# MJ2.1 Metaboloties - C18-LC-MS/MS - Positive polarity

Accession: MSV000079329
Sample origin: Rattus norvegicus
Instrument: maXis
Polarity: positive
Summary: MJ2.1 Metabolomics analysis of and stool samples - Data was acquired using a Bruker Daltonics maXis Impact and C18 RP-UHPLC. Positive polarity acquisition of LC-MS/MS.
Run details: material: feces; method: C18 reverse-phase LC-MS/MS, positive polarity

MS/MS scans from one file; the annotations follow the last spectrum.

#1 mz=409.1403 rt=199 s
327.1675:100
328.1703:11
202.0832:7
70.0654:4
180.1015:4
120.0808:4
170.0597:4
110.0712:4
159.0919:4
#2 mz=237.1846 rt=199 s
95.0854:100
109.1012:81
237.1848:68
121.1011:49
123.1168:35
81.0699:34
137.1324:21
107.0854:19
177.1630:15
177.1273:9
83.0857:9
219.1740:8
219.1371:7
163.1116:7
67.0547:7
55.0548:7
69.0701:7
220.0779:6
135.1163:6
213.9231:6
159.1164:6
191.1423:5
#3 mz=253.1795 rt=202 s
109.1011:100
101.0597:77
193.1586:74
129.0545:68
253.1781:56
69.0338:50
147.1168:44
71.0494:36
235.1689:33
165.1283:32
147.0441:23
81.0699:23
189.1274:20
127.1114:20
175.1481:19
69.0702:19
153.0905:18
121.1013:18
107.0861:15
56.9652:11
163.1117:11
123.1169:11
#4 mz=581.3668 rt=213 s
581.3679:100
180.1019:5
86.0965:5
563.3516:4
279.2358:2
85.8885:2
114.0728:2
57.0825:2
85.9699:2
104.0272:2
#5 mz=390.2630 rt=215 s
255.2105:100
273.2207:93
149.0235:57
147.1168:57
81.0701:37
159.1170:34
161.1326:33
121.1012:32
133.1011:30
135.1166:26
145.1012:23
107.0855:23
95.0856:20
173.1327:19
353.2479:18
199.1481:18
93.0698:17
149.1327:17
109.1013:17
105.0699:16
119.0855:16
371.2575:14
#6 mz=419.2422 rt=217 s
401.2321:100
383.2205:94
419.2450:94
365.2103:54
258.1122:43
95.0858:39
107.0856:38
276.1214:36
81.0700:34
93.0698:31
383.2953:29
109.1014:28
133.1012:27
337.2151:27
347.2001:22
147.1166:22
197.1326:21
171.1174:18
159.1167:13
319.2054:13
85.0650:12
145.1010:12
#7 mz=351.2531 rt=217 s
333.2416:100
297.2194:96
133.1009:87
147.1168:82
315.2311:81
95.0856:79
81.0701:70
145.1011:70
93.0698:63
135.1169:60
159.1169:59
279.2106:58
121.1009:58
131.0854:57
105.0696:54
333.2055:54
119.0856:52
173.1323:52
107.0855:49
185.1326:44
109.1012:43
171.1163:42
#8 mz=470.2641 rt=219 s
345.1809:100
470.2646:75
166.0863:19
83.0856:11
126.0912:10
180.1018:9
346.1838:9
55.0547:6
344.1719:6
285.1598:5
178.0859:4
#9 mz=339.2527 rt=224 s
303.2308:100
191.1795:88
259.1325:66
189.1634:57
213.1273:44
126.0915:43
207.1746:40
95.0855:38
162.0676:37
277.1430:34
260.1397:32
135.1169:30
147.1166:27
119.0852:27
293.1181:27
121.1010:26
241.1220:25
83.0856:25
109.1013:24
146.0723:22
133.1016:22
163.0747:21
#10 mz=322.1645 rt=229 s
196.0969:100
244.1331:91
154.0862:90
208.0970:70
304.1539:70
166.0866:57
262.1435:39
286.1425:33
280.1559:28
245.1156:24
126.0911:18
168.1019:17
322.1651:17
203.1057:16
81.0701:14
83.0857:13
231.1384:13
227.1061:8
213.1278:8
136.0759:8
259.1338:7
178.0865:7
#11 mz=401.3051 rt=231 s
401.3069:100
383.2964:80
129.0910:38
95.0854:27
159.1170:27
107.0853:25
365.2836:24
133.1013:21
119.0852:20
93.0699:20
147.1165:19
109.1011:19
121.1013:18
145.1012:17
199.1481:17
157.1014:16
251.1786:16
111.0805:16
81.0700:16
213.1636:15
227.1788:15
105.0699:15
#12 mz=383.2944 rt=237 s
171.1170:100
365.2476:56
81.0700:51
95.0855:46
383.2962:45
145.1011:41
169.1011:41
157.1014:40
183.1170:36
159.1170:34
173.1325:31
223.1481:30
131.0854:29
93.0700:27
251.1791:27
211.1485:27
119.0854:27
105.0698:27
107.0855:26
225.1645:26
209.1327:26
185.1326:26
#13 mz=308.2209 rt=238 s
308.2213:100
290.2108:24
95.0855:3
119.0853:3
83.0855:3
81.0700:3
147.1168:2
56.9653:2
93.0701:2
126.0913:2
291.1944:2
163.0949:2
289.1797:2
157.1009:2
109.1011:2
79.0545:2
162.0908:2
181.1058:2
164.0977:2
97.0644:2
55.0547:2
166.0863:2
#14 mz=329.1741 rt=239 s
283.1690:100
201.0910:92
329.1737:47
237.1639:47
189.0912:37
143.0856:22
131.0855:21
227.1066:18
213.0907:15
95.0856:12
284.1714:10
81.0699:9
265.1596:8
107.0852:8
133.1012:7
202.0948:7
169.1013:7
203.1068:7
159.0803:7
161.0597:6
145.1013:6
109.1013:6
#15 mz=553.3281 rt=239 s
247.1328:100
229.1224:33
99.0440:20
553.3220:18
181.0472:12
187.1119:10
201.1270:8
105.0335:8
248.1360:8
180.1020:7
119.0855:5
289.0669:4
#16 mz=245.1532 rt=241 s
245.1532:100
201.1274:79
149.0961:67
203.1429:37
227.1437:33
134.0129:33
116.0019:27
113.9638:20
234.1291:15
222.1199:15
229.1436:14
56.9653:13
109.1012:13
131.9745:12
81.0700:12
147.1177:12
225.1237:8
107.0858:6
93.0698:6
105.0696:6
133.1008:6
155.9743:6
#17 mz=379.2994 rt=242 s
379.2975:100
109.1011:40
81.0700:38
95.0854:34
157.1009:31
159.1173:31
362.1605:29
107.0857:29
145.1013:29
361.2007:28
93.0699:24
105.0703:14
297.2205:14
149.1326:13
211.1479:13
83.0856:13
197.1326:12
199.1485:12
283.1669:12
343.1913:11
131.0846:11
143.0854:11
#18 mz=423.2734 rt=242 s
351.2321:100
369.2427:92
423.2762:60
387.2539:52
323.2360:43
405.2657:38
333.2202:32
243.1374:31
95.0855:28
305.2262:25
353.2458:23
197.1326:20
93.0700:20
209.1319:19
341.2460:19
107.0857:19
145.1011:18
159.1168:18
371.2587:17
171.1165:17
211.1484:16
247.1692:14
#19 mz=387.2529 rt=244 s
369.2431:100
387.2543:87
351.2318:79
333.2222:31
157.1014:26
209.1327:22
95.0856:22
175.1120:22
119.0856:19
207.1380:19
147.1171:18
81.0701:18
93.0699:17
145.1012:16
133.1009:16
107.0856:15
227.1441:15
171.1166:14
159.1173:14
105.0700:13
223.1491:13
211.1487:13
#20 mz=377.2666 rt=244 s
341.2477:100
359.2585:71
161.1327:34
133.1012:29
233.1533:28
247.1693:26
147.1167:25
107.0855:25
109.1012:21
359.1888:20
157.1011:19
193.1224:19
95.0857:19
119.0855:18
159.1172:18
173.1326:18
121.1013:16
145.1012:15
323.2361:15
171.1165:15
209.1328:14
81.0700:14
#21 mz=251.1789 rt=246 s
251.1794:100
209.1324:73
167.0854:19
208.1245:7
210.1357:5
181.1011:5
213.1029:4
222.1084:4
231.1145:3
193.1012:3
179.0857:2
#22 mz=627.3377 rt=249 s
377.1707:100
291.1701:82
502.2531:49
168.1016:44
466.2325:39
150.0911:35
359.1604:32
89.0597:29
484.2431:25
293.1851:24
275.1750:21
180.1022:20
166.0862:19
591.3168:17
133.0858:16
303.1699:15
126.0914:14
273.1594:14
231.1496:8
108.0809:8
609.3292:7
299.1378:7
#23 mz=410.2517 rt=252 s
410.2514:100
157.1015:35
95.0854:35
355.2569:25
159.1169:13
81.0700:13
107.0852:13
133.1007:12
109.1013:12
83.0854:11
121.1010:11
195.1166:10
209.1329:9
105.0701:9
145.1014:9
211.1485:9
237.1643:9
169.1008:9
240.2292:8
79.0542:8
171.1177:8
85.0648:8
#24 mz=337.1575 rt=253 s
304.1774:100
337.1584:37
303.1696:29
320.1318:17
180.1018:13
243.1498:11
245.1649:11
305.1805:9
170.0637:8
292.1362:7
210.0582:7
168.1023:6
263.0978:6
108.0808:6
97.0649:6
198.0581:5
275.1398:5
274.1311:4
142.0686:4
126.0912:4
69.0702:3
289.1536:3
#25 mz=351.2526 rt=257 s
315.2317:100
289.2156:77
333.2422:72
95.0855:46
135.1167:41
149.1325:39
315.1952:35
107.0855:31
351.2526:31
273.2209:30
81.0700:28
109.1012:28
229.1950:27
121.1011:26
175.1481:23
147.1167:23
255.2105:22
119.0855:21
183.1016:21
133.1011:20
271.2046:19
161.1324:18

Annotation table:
1 (409.1403): Unassigned.
2 (237.1846): The ion is C15H25O2+.
Peak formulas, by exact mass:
- 237.1848 C15H25O2+ precursor
- 219.1740 C15H23O+
- 191.1423 C13H19O+
- 177.1630 C13H21+
- 177.1273 C12H17O+
- 163.1116 C11H15O+
- 159.1164 C12H15+
- 137.1324 C10H17+
- 135.1163 C10H15+
- 123.1168 C9H15+
- 121.1011 C9H13+
- 109.1012 C8H13+
- 107.0854 C8H11+
- 95.0854 C7H11+
- 83.0857 C6H11+
- 81.0699 C6H9+
- 69.0701 C5H9+
- 67.0547 C5H7+
- 55.0548 C4H7+
3 (253.1795): Not annotated.
4 (581.3668): Not annotated.
5 (390.2630): The ion is C23H36NO4+.
Peak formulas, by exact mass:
- 273.2207 C19H29O+
- 255.2105 C19H27+
- 199.1481 C15H19+
- 173.1327 C13H17+
- 161.1326 C12H17+
- 159.1170 C12H15+
- 149.1327 C11H17+
- 149.0235 C8H5O3+
- 147.1168 C11H15+
- 145.1012 C11H13+
- 135.1166 C10H15+
- 133.1011 C10H13+
- 121.1012 C9H13+
- 119.0855 C9H11+
- 109.1013 C8H13+
- 107.0855 C8H11+
- 105.0699 C8H9+
- 95.0856 C7H11+
- 93.0698 C7H9+
- 81.0701 C6H9+
6 (419.2422): Formula only (level 4): ion C24H35O6+; adduct uncertain.
Peak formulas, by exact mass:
- 419.2450 C24H35O6+ precursor
- 401.2321 C24H33O5+
- 383.2205 C24H31O4+
- 365.2103 C24H29O3+
- 347.2001 C24H27O2+
- 337.2151 C23H29O2+
- 319.2054 C23H27O+
- 197.1326 C15H17+
- 171.1174 C13H15+
- 159.1167 C12H15+
- 147.1166 C11H15+
- 145.1010 C11H13+
- 133.1012 C10H13+
- 109.1014 C8H13+
- 107.0856 C8H11+
- 95.0858 C7H11+
- 93.0698 C7H9+
- 85.0650 C5H9O+
- 81.0700 C6H9+
7 (351.2531): Likely formula C21H34O4 ([M+H]+, ion C21H35O4+). Likely class: Steroids and steroid derivatives.
Chance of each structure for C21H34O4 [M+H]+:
- 3alpha,20alpha,21-Trihydroxy-5beta-pregnane-11-one, CC12CC(=O)C3C(CCC4CC(O)CCC43C)C1CCC2C(O)CO 0.30
- Pregnanetriolone, CC(O)C1(O)CCC2C3CCC4CC(O)CCC4(C)C3C(=O)CC21C 0.07
- other 0.63
Peak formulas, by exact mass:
- 333.2416 C21H33O3+
- 315.2311 C21H31O2+
- 279.2106 C21H27+
- 185.1326 C14H17+
- 173.1323 C13H17+
- 171.1163 C13H15+
- 159.1169 C12H15+
- 147.1168 C11H15+
- 145.1011 C11H13+
- 135.1169 C10H15+
- 133.1009 C10H13+
- 131.0854 C10H11+
- 121.1009 C9H13+
- 119.0856 C9H11+
- 109.1012 C8H13+
- 107.0855 C8H11+
- 105.0696 C8H9+
- 95.0856 C7H11+
- 93.0698 C7H9+
- 81.0701 C6H9+
8 (470.2641): The ion is C26H36N3O5+. May be an in-source fragment.
Peak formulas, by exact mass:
- 470.2646 C26H36N3O5+ precursor
- 345.1809 C19H25N2O4+
- 285.1598 C17H21N2O2+
- 180.1018 C10H14NO2+
- 178.0859 C10H12NO2+
- 166.0863 C9H12NO2+
- 126.0912 C7H12NO+
- 83.0856 C6H11+
- 55.0547 C4H7+
9 (339.2527): Likely formula C20H34O4 ([M+H]+, ion C20H35O4+).
Peak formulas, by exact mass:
- 303.2308 C20H31O2+
- 207.1746 C14H23O+
- 191.1795 C14H23+
- 189.1634 C14H21+
- 163.0747 C10H11O2+
- 162.0676 C10H10O2+•
- 147.1166 C11H15+
- 146.0723 C10H10O+•
- 135.1169 C10H15+
- 133.1016 C10H13+
- 121.1010 C9H13+
- 119.0852 C9H11+
- 109.1013 C8H13+
- 95.0855 C7H11+
- 83.0856 C6H11+
10 (322.1645): Likely formula C17H23NO5 ([M+H]+, ion C17H24NO5+).
Peak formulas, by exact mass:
- 322.1651 C17H24NO5+ precursor
- 304.1539 C17H22NO4+
- 286.1425 C17H20NO3+
- 262.1435 C15H20NO3+
- 259.1338 C16H19O3+
- 244.1331 C15H18NO2+
- 231.1384 C15H19O2+
- 227.1061 C15H15O2+
- 213.1278 C15H17O+
- 208.0970 C11H14NO3+
- 203.1057 C13H15O2+
- 196.0969 C10H14NO3+
- 178.0865 C10H12NO2+
- 168.1019 C9H14NO2+
- 166.0866 C9H12NO2+
- 154.0862 C8H12NO2+
- 136.0759 C8H10NO+
- 126.0911 C7H12NO+
- 83.0857 C6H11+
- 81.0701 C6H9+
11 (401.3051): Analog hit: 9-acetyl-17-hydroxy-10,14-dimethyl-20-oxahexacyclo[11.9.0.0<2,10>.0<4,9>.0<14, 19>.0<19,21>]docosane | CC(=O)C12CCCCC1CC1C3CC4OC45CC(O)CCC5(C)C3CCC12C | [M+H]+ | delta +14.0157 | +CH2. So [M+H]+ of C26H40O3. Treat the relationship as a lead only.
Peak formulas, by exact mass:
- 401.3069 C26H41O3+ precursor
- 383.2964 C26H39O2+
- 365.2836 C26H37O+
- 227.1788 C17H23+
- 213.1636 C16H21+
- 199.1481 C15H19+
- 159.1170 C12H15+
- 157.1014 C12H13+
- 147.1165 C11H15+
- 145.1012 C11H13+
- 133.1013 C10H13+
- 121.1013 C9H13+
- 119.0852 C9H11+
- 109.1011 C8H13+
- 107.0853 C8H11+
- 105.0699 C8H9+
- 95.0854 C7H11+
- 93.0699 C7H9+
- 81.0700 C6H9+
12 (383.2944): The ion is C26H39O2+. Likely class: Steroids and steroid derivatives.
Peak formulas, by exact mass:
- 383.2962 C26H39O2+ precursor
- 251.1791 C19H23+
- 225.1645 C17H21+
- 223.1481 C17H19+
- 211.1485 C16H19+
- 209.1327 C16H17+
- 185.1326 C14H17+
- 183.1170 C14H15+
- 173.1325 C13H17+
- 171.1170 C13H15+
- 169.1011 C13H13+
- 159.1170 C12H15+
- 157.1014 C12H13+
- 145.1011 C11H13+
- 131.0854 C10H11+
- 119.0854 C9H11+
- 107.0855 C8H11+
- 105.0698 C8H9+
- 95.0855 C7H11+
- 93.0700 C7H9+
- 81.0700 C6H9+
13 (308.2209): The ion is C18H30NO3+.
Peak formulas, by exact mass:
- 308.2213 C18H30NO3+ precursor
- 291.1944 C18H27O3+
- 290.2108 C18H28NO2+
- 166.0863 C9H12NO2+
- 162.0908 C10H12NO+
- 157.1009 C12H13+
- 147.1168 C11H15+
- 126.0913 C7H12NO+
- 119.0853 C9H11+
- 109.1011 C8H13+
- 97.0644 C6H9O+
- 95.0855 C7H11+
- 93.0701 C7H9+
- 83.0855 C6H11+
- 81.0700 C6H9+
- 79.0545 C6H7+
- 55.0547 C4H7+
14 (329.1741): The ion is C20H25O4+.
Peak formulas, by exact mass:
- 329.1737 C20H25O4+ precursor
- 283.1690 C19H23O2+
- 265.1596 C19H21O+
- 237.1639 C18H21+
- 227.1066 C15H15O2+
- 213.0907 C14H13O2+
- 203.1068 C13H15O2+
- 201.0910 C13H13O2+
- 189.0912 C12H13O2+
- 169.1013 C13H13+
- 161.0597 C10H9O2+
- 159.0803 C11H11O+
- 145.1013 C11H13+
- 143.0856 C11H11+
- 133.1012 C10H13+
- 131.0855 C10H11+
- 109.1013 C8H13+
- 107.0852 C8H11+
- 95.0856 C7H11+
- 81.0699 C6H9+
15 (553.3281): No annotation.
16 (245.1532): The ion is C16H21O2+.
Peak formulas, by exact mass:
- 245.1532 C16H21O2+ precursor
- 227.1437 C16H19O+
- 203.1429 C14H19O+
- 201.1274 C14H17O+
- 149.0961 C10H13O+
- 147.1177 C11H15+
- 133.1008 C10H13+
- 109.1012 C8H13+
- 107.0858 C8H11+
- 105.0696 C8H9+
- 93.0698 C7H9+
- 81.0700 C6H9+
17 (379.2994): Tentative composition C27H39O+.
Peak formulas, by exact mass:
- 379.2975 C27H39O+ precursor
- 297.2205 C21H29O+
- 211.1479 C16H19+
- 199.1485 C15H19+
- 197.1326 C15H17+
- 159.1173 C12H15+
- 157.1009 C12H13+
- 149.1326 C11H17+
- 145.1013 C11H13+
- 143.0854 C11H11+
- 131.0846 C10H11+
- 109.1011 C8H13+
- 107.0857 C8H11+
- 105.0703 C8H9+
- 95.0854 C7H11+
- 93.0699 C7H9+
- 83.0856 C6H11+
- 81.0700 C6H9+
18 (423.2734): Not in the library, but it fragments like 3a-7,12-diketo-cholanic-acid (CC(CCC(=O)O)C1CCC2C3C(=O)CC4CC(O)CCC4(C)C3CC(=O)C12C) offset by +18.0106 = +H2O. That gives C24H39O6+. Most simply water added: a hydrated form, or a less dehydrated ion of the same compound, position undetermined. The scaffold is a hypothesis.
Peak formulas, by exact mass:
- 423.2762 C24H39O6+ precursor
- 387.2539 C24H35O4+
- 369.2427 C24H33O3+
- 351.2321 C24H31O2+
- 341.2460 C23H33O2+
- 323.2360 C23H31O+
- 305.2262 C23H29+
- 247.1692 C16H23O2+
- 211.1484 C16H19+
- 209.1319 C16H17+
- 197.1326 C15H17+
- 171.1165 C13H15+
- 159.1168 C12H15+
- 145.1011 C11H13+
- 107.0857 C8H11+
- 95.0855 C7H11+
- 93.0700 C7H9+
19 (387.2529): Level 3: related to the [M+H-H2O]+ ion of cholic acid, CC(CCC(=O)O)C1CCC2C3C(O)CC4CC(O)CCC4(C)C3CC(O)C12C, with -H4 (-4.0313 Da). That gives C24H35O4+. Treat the relationship as a lead only. May be an in-source fragment of 18.
Peak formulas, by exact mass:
- 387.2543 C24H35O4+ precursor
- 369.2431 C24H33O3+
- 351.2318 C24H31O2+
- 333.2222 C24H29O+
- 223.1491 C17H19+
- 211.1487 C16H19+
- 209.1327 C16H17+
- 171.1166 C13H15+
- 159.1173 C12H15+
- 157.1014 C12H13+
- 147.1171 C11H15+
- 145.1012 C11H13+
- 133.1009 C10H13+
- 119.0856 C9H11+
- 107.0856 C8H11+
- 105.0700 C8H9+
- 95.0856 C7H11+
- 93.0699 C7H9+
- 81.0701 C6H9+
20 (377.2666): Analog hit: Digitoxigenin | CC12CCC(O)CC1CCC1C2CCC2(C)C(C3=CC(=O)OC3)CCC12O | [M+H]+ | delta +2.0157 | +H2. Ion C23H37O4+, neutral C23H36O4. Treat the relationship as a lead only.
Peak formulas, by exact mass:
- 359.2585 C23H35O3+
- 341.2477 C23H33O2+
- 323.2361 C23H31O+
- 247.1693 C16H23O2+
- 233.1533 C15H21O2+
- 173.1326 C13H17+
- 171.1165 C13H15+
- 161.1327 C12H17+
- 159.1172 C12H15+
- 157.1011 C12H13+
- 147.1167 C11H15+
- 145.1012 C11H13+
- 133.1012 C10H13+
- 121.1013 C9H13+
- 119.0855 C9H11+
- 109.1012 C8H13+
- 107.0855 C8H11+
- 95.0857 C7H11+
- 81.0700 C6H9+
21 (251.1789): The ion is C19H23+. May be an in-source fragment.
Peak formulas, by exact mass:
- 251.1794 C19H23+ precursor
- 209.1324 C16H17+
- 181.1011 C14H13+
- 167.0854 C13H11+
22 (627.3377): Likely formula C33H46N4O8 ([M+H]+, ion C33H47N4O8+). Likely class: Tetrapyrroles and derivatives.
Peak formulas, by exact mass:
- 609.3292 C33H45N4O7+
- 591.3168 C33H43N4O6+
- 502.2531 C26H36N3O7+
- 484.2431 C26H34N3O6+
- 466.2325 C26H32N3O5+
- 377.1707 C19H25N2O6+
- 359.1604 C19H23N2O5+
- 303.1699 C17H23N2O3+
- 299.1378 C17H19N2O3+
- 293.1851 C16H25N2O3+
- 291.1701 C16H23N2O3+
- 275.1750 C16H23N2O2+
- 273.1594 C16H21N2O2+
- 231.1496 C14H19N2O+
- 180.1022 C10H14NO2+
- 168.1016 C9H14NO2+
- 166.0862 C9H12NO2+
- 150.0911 C9H12NO+
- 126.0914 C7H12NO+
- 108.0809 C7H10N+
23 (410.2517): The ion is C22H36NO6+.
Peak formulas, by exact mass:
- 410.2514 C22H36NO6+ precursor
- 211.1485 C16H19+
- 209.1329 C16H17+
- 195.1166 C15H15+
- 171.1177 C13H15+
- 169.1008 C13H13+
- 159.1169 C12H15+
- 157.1015 C12H13+
- 145.1014 C11H13+
- 133.1007 C10H13+
- 121.1010 C9H13+
- 109.1013 C8H13+
- 107.0852 C8H11+
- 105.0701 C8H9+
- 95.0854 C7H11+
- 85.0648 C5H9O+
- 83.0854 C6H11+
- 81.0700 C6H9+
- 79.0542 C6H7+
24 (337.1575): Ion C17H25N2O3S+; neutral C17H24N2O3S, RDBE 7; structure open.
Peak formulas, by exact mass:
- 337.1584 C17H25N2O3S+ precursor
- 320.1318 C17H22NO3S+
- 304.1774 C17H24N2O3+•
- 303.1696 C17H23N2O3+
- 292.1362 C16H22NO2S+
- 275.1398 C15H19N2O3+
- 245.1649 C15H21N2O+
- 243.1498 C15H19N2O+
- 210.0582 C10H12NO2S+
- 198.0581 C9H12NO2S+
- 180.1018 C10H14NO2+
- 170.0637 C8H12NOS+
- 168.1023 C9H14NO2+
- 108.0808 C7H10N+
- 97.0649 C6H9O+
25 (351.2526): The ion is C21H35O4+.
Chance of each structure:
- CC12CCC(O)CC1CCC1C2CCC2(C)C1CCC2(O)CC(=O)O as [M+H]+ 0.18
- Beta-Cortol, CC12CCC(O)CC1CCC1C2C(O)CC2(C)C1CCC2(O)C(O)CO as [M+H-H2O]+ 0.05
- other 0.77
Peak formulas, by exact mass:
- 351.2526 C21H35O4+ precursor
- 333.2422 C21H33O3+
- 315.2317 C21H31O2+
- 289.2156 C19H29O2+
- 273.2209 C19H29O+
- 271.2046 C19H27O+
- 255.2105 C19H27+
- 229.1950 C17H25+
- 183.1016 C10H15O3+
- 175.1481 C13H19+
- 161.1324 C12H17+
- 149.1325 C11H17+
- 147.1167 C11H15+
- 135.1167 C10H15+
- 133.1011 C10H13+
- 121.1011 C9H13+
- 119.0855 C9H11+
- 109.1012 C8H13+
- 107.0855 C8H11+
- 95.0855 C7H11+
- 81.0700 C6H9+
